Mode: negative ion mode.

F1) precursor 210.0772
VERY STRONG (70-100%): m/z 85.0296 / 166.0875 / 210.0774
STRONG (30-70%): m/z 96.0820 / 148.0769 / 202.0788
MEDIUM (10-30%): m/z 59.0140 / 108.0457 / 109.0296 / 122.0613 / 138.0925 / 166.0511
The ion is C10H12NO4-. (p = 1.00).
Peak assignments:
210.0774: C10H12NO4- precursor
166.0875: C9H12NO2- (CO2 lost)
166.0511: C8H8NO3- (C2H4O lost)
148.0769: C9H10NO- (CH2O3 lost)
138.0925: C8H12NO- (C2O3 lost)
122.0613: C7H8NO- (C3H4O3 lost)
109.0296: C6H5O2-
108.0457: C6H6NO-
96.0820: C6H10N-
85.0296: C4H5O2-
59.0140: C2H3O2-

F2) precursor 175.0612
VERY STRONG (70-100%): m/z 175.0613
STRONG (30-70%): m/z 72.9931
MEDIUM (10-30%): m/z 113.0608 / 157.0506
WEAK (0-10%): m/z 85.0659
The ion is C7H11O5-. (p = 1.00).
Peak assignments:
175.0613: C7H11O5- precursor
157.0506: C7H9O4- (H2O lost)
113.0608: C6H9O2- (CH2O3 lost)
85.0659: C5H9O- (C2H2O4 lost)
72.9931: C2HO3-

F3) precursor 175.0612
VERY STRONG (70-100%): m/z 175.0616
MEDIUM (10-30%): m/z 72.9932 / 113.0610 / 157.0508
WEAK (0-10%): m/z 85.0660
The ion is C7H11O5-. (p = 1.00).
Peak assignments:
175.0616: C7H11O5- precursor
157.0508: C7H9O4- (H2O lost)
113.0610: C6H9O2- (CH2O3 lost)
85.0660: C5H9O- (C2H2O4 lost)
72.9932: C2HO3-

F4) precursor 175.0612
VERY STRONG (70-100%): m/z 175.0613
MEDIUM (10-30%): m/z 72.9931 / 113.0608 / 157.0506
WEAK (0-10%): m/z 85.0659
The ion is C7H11O5-. (p = 1.00).
Peak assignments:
175.0613: C7H11O5- precursor
157.0506: C7H9O4- (H2O lost)
113.0608: C6H9O2- (CH2O3 lost)
85.0659: C5H9O- (C2H2O4 lost)
72.9931: C2HO3-

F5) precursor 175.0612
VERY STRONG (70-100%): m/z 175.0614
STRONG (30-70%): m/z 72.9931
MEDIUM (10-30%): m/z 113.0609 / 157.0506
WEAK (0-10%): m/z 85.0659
The ion is C7H11O5-. (p = 1.00).
Peak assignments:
175.0614: C7H11O5- precursor
157.0506: C7H9O4- (H2O lost)
113.0609: C6H9O2- (CH2O3 lost)
85.0659: C5H9O- (C2H2O4 lost)
72.9931: C2HO3-

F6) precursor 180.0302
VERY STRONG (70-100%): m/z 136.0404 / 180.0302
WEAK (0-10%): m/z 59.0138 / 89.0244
Likely formula C8H7NO4 ([M-H]-, ion C8H6NO4-). (p = 0.99).
Candidates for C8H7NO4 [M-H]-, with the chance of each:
4-Nitrophenylacetic acid, O=C(O)Cc1ccc([N+](=O)[O-])cc1, p=0.16
none of these, p=0.84
Peak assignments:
180.0302: C8H6NO4- precursor
136.0404: C7H6NO2- (CO2 lost)
59.0138: C2H3O2-

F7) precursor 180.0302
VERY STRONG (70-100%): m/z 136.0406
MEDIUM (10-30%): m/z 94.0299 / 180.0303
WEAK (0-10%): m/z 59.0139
Likely formula C8H7NO4 ([M-H]-, ion C8H6NO4-). (p = 0.99).
Candidates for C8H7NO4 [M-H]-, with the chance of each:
4-Nitrophenylacetic acid, O=C(O)Cc1ccc([N+](=O)[O-])cc1, p=0.37
3-methyl-4-nitrobenzoic acid, Cc1cc(C(=O)O)ccc1[N+](=O)[O-], p=0.05
3-Nitrophenylacetic acid, O=C(O)Cc1cccc([N+](=O)[O-])c1, p=0.04
none of these, p=0.54
Peak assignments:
180.0303: C8H6NO4- precursor
136.0406: C7H6NO2- (CO2 lost)
94.0299: C5H4NO- (C3H2O3 lost)
59.0139: C2H3O2-

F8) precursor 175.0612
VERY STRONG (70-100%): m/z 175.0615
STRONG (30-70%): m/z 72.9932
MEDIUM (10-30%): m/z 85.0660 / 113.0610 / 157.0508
The ion is C7H11O5-. (p = 1.00).
Peak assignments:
175.0615: C7H11O5- precursor
157.0508: C7H9O4- (H2O lost)
113.0610: C6H9O2- (CH2O3 lost)
85.0660: C5H9O- (C2H2O4 lost)
72.9932: C2HO3-

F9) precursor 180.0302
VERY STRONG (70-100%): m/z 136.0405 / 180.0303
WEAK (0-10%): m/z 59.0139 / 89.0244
Likely formula C8H7NO4 ([M-H]-, ion C8H6NO4-). (p = 0.99).
Candidates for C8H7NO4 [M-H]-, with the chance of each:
4-Nitrophenylacetic acid, O=C(O)Cc1ccc([N+](=O)[O-])cc1, p=0.16
none of these, p=0.84
Peak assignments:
180.0303: C8H6NO4- precursor
136.0405: C7H6NO2- (CO2 lost)
59.0139: C2H3O2-

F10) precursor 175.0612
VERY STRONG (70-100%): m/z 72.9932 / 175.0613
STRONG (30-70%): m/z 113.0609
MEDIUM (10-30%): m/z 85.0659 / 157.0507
The ion is C7H11O5-. (p = 1.00).
Peak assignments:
175.0613: C7H11O5- precursor
157.0507: C7H9O4- (H2O lost)
113.0609: C6H9O2- (CH2O3 lost)
85.0659: C5H9O- (C2H2O4 lost)
72.9932: C2HO3-

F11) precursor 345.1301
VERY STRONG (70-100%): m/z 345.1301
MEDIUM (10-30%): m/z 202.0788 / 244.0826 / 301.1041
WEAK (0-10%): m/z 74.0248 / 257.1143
Likely formula C14H22N2O8 ([M-H]-, ion C14H21N2O8-). Likely class: Carboxylic acids and derivatives. (p = 0.98).
Candidates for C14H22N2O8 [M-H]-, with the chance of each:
Mytilin B, COC1=C(NCC(=O)O)CC(O)(CO)CC1=NC(C(=O)O)C(C)O, p=0.29
CC(O)C(NC(=O)C1CCCN1C(CCC(=O)O)C(=O)O)C(=O)O (in silico), p=0.09
none of these, p=0.62
Peak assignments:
345.1301: C14H21N2O8- precursor
301.1041: C12H17N2O7- (C2H4O lost)
257.1143: C11H17N2O5- (C3H4O3 lost)
244.0826: C10H14NO6-
74.0248: C2H4NO2-

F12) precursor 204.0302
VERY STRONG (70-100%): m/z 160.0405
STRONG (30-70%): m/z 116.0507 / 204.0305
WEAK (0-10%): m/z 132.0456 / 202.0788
Likely formula C10H7NO4 ([M-H]-, ion C10H6NO4-). Likely class: Quinolines and derivatives. (p = 1.00).
Peak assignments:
204.0305: C10H6NO4- precursor
160.0405: C9H6NO2- (CO2 lost)
132.0456: C8H6NO- (C2O3 lost)
116.0507: C8H6N- (C2O4 lost)

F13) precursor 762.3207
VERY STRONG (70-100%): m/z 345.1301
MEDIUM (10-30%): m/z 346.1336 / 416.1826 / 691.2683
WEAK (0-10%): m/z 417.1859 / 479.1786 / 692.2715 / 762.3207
Unknown.

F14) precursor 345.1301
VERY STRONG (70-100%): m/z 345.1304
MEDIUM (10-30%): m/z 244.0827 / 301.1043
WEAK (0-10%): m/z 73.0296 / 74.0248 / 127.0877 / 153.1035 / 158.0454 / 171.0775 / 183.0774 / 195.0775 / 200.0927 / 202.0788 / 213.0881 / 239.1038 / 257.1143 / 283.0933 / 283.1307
Likely formula C14H22N2O8 ([M-H]-, ion C14H21N2O8-). Likely class: Carboxylic acids and derivatives. (p = 0.97).
Candidates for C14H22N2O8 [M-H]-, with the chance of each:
Mytilin B, COC1=C(NCC(=O)O)CC(O)(CO)CC1=NC(C(=O)O)C(C)O, p=0.29
CC(O)C(NC(=O)C1CCCN1C(CCC(=O)O)C(=O)O)C(=O)O (in silico), p=0.09
none of these, p=0.62
Peak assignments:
345.1304: C14H21N2O8- precursor
301.1043: C12H17N2O7- (C2H4O lost)
283.1307: C13H19N2O5- (CH2O3 lost)
283.0933: C12H15N2O6- (C2H6O2 lost)
257.1143: C11H17N2O5- (C3H4O3 lost)
244.0827: C10H14NO6-
239.1038: C11H15N2O4-
213.0881: C9H13N2O4-
200.0927: C9H14NO4-
195.0775: C9H11N2O3-
183.0774: C8H11N2O3-
171.0775: C7H11N2O3-
158.0454: C6H8NO4-
153.1035: C8H13N2O-
127.0877: C6H11N2O-
74.0248: C2H4NO2-
73.0296: C3H5O2-

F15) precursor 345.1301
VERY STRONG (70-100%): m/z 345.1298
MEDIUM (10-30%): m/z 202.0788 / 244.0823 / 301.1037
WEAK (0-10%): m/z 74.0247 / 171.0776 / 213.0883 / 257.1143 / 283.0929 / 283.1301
Likely formula C14H22N2O8 ([M-H]-, ion C14H21N2O8-). Likely class: Carboxylic acids and derivatives. (p = 0.98).
Candidates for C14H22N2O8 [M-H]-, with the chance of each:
Mytilin B, COC1=C(NCC(=O)O)CC(O)(CO)CC1=NC(C(=O)O)C(C)O, p=0.29
CC(O)C(NC(=O)C1CCCN1C(CCC(=O)O)C(=O)O)C(=O)O (in silico), p=0.09
none of these, p=0.62
Peak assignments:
345.1298: C14H21N2O8- precursor
301.1037: C12H17N2O7- (C2H4O lost)
283.1301: C13H19N2O5- (CH2O3 lost)
283.0929: C12H15N2O6- (C2H6O2 lost)
257.1143: C11H17N2O5- (C3H4O3 lost)
244.0823: C10H14NO6-
213.0883: C9H13N2O4-
171.0776: C7H11N2O3-
74.0247: C2H4NO2-

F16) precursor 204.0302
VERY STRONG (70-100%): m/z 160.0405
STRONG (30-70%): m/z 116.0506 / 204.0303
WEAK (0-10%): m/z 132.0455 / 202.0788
Likely formula C10H7NO4 ([M-H]-, ion C10H6NO4-). Likely class: Quinolines and derivatives. (p = 1.00).
Peak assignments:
204.0303: C10H6NO4- precursor
160.0405: C9H6NO2- (CO2 lost)
132.0455: C8H6NO- (C2O3 lost)
116.0506: C8H6N- (C2O4 lost)

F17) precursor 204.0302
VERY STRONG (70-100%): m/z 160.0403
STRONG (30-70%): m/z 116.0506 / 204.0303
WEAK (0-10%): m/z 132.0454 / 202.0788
Likely formula C10H7NO4 ([M-H]-, ion C10H6NO4-). Likely class: Quinolines and derivatives. (p = 1.00).
Peak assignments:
204.0303: C10H6NO4- precursor
160.0403: C9H6NO2- (CO2 lost)
132.0454: C8H6NO- (C2O3 lost)
116.0506: C8H6N- (C2O4 lost)

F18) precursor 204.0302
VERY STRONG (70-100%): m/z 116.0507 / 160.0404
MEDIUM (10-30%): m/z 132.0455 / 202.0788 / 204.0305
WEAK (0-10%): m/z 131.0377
Likely formula C10H7NO4 ([M-H]-, ion C10H6NO4-). Likely class: Quinolines and derivatives. (p = 0.99).
Peak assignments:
204.0305: C10H6NO4- precursor
160.0404: C9H6NO2- (CO2 lost)
132.0455: C8H6NO- (C2O3 lost)
116.0507: C8H6N- (C2O4 lost)

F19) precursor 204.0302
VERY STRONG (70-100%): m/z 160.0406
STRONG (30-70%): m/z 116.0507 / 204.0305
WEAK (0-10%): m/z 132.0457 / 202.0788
Likely formula C10H7NO4 ([M-H]-, ion C10H6NO4-). (p = 1.00).
Peak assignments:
204.0305: C10H6NO4- precursor
160.0406: C9H6NO2- (CO2 lost)
132.0457: C8H6NO- (C2O3 lost)
116.0507: C8H6N- (C2O4 lost)

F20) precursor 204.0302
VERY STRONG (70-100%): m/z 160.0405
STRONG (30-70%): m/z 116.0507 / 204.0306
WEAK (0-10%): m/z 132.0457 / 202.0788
Likely formula C10H7NO4 ([M-H]-, ion C10H6NO4-). Likely class: Quinolines and derivatives. (p = 0.99).
Peak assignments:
204.0306: C10H6NO4- precursor
160.0405: C9H6NO2- (CO2 lost)
132.0457: C8H6NO- (C2O3 lost)
116.0507: C8H6N- (C2O4 lost)

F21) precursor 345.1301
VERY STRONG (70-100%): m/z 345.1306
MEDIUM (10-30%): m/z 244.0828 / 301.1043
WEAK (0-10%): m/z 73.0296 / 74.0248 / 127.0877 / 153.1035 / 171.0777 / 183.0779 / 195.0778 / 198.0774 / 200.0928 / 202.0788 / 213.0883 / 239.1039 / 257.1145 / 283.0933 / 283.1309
Likely formula C14H22N2O8 ([M-H]-, ion C14H21N2O8-). Likely class: Carboxylic acids and derivatives. (p = 0.97).
Candidates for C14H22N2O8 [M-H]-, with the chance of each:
Mytilin B, COC1=C(NCC(=O)O)CC(O)(CO)CC1=NC(C(=O)O)C(C)O, p=0.29
CC(O)C(NC(=O)C1CCCN1C(CCC(=O)O)C(=O)O)C(=O)O (in silico), p=0.09
none of these, p=0.62
Peak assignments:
345.1306: C14H21N2O8- precursor
301.1043: C12H17N2O7- (C2H4O lost)
283.1309: C13H19N2O5- (CH2O3 lost)
283.0933: C12H15N2O6- (C2H6O2 lost)
257.1145: C11H17N2O5- (C3H4O3 lost)
244.0828: C10H14NO6-
239.1039: C11H15N2O4-
213.0883: C9H13N2O4-
200.0928: C9H14NO4-
198.0774: C9H12NO4-
195.0778: C9H11N2O3-
183.0779: C8H11N2O3-
171.0777: C7H11N2O3-
153.1035: C8H13N2O-
127.0877: C6H11N2O-
74.0248: C2H4NO2-
73.0296: C3H5O2-

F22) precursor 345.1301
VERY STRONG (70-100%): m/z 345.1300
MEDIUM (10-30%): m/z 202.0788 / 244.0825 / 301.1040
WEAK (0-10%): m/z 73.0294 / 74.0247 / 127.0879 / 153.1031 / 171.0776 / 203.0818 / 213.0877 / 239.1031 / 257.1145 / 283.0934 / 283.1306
Likely formula C14H22N2O8 ([M-H]-, ion C14H21N2O8-). Likely class: Carboxylic acids and derivatives. (p = 0.98).
Candidates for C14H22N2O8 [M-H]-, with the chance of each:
Mytilin B, COC1=C(NCC(=O)O)CC(O)(CO)CC1=NC(C(=O)O)C(C)O, p=0.29
CC(O)C(NC(=O)C1CCCN1C(CCC(=O)O)C(=O)O)C(=O)O (in silico), p=0.09
none of these, p=0.62
Peak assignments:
345.1300: C14H21N2O8- precursor
301.1040: C12H17N2O7- (C2H4O lost)
283.1306: C13H19N2O5- (CH2O3 lost)
283.0934: C12H15N2O6- (C2H6O2 lost)
257.1145: C11H17N2O5- (C3H4O3 lost)
244.0825: C10H14NO6-
239.1031: C11H15N2O4-
213.0877: C9H13N2O4-
171.0776: C7H11N2O3-
153.1031: C8H13N2O-
127.0879: C6H11N2O-
74.0247: C2H4NO2-
73.0294: C3H5O2-

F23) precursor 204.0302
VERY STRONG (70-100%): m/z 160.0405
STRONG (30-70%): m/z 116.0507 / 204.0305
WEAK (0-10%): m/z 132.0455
Likely formula C10H7NO4 ([M-H]-, ion C10H6NO4-). Likely class: Quinolines and derivatives. (p = 1.00).
Peak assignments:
204.0305: C10H6NO4- precursor
160.0405: C9H6NO2- (CO2 lost)
132.0455: C8H6NO- (C2O3 lost)
116.0507: C8H6N- (C2O4 lost)

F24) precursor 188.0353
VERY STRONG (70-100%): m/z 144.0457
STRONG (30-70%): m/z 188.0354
Likely formula C10H7NO3 ([M-H]-, ion C10H6NO3-). (p = 0.99).
Candidates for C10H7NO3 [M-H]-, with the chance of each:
Kynurenic acid, O=C(O)c1cc(=O)c2ccccc2[nH]1, p=0.16
4-oxo-1H-quinoline-3-carboxylic acid, O=C(O)c1cnc2ccccc2c1O, p=0.05
none of these, p=0.79
Peak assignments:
188.0354: C10H6NO3- precursor
144.0457: C9H6NO- (CO2 lost)

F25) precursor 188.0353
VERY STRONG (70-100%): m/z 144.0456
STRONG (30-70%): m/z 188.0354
Likely formula C10H7NO3 ([M-H]-, ion C10H6NO3-). (p = 0.99).
Candidates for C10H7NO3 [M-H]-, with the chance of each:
Kynurenic acid, O=C(O)c1cc(=O)c2ccccc2[nH]1, p=0.16
4-oxo-1H-quinoline-3-carboxylic acid, O=C(O)c1cnc2ccccc2c1O, p=0.05
none of these, p=0.79
Peak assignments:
188.0354: C10H6NO3- precursor
144.0456: C9H6NO- (CO2 lost)

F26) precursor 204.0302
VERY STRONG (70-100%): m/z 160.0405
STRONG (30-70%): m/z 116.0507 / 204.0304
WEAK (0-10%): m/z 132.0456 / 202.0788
Likely formula C10H7NO4 ([M-H]-, ion C10H6NO4-). (p = 1.00).
Peak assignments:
204.0304: C10H6NO4- precursor
160.0405: C9H6NO2- (CO2 lost)
132.0456: C8H6NO- (C2O3 lost)
116.0507: C8H6N- (C2O4 lost)

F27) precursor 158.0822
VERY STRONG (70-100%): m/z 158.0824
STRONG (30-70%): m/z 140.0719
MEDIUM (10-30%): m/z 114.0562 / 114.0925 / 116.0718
Likely formula C7H13NO3 ([M-H]-, ion C7H12NO3-). (p = 0.99).
Peak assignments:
158.0824: C7H12NO3- precursor
140.0719: C7H10NO2- (H2O lost)
116.0718: C5H10NO2- (C2H2O lost)
114.0925: C6H12NO- (CO2 lost)
114.0562: C5H8NO2- (C2H4O lost)

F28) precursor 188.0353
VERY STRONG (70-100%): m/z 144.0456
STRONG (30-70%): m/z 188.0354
Likely formula C10H7NO3 ([M-H]-, ion C10H6NO3-). (p = 0.99).
Candidates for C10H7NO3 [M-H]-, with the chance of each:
Kynurenic acid, O=C(O)c1cc(=O)c2ccccc2[nH]1, p=0.16
4-oxo-1H-quinoline-3-carboxylic acid, O=C(O)c1cnc2ccccc2c1O, p=0.05
none of these, p=0.79
Peak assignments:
188.0354: C10H6NO3- precursor
144.0456: C9H6NO- (CO2 lost)

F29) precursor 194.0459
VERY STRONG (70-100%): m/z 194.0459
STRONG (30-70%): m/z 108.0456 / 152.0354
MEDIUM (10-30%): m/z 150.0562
Likely formula C9H9NO4 ([M-H]-, ion C9H8NO4-). Likely class: Benzene and substituted derivatives. (p = 1.00).
Peak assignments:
194.0459: C9H8NO4- precursor
152.0354: C7H6NO3- (C2H2O lost)
150.0562: C8H8NO2- (CO2 lost)
108.0456: C6H6NO- (C3H2O3 lost)
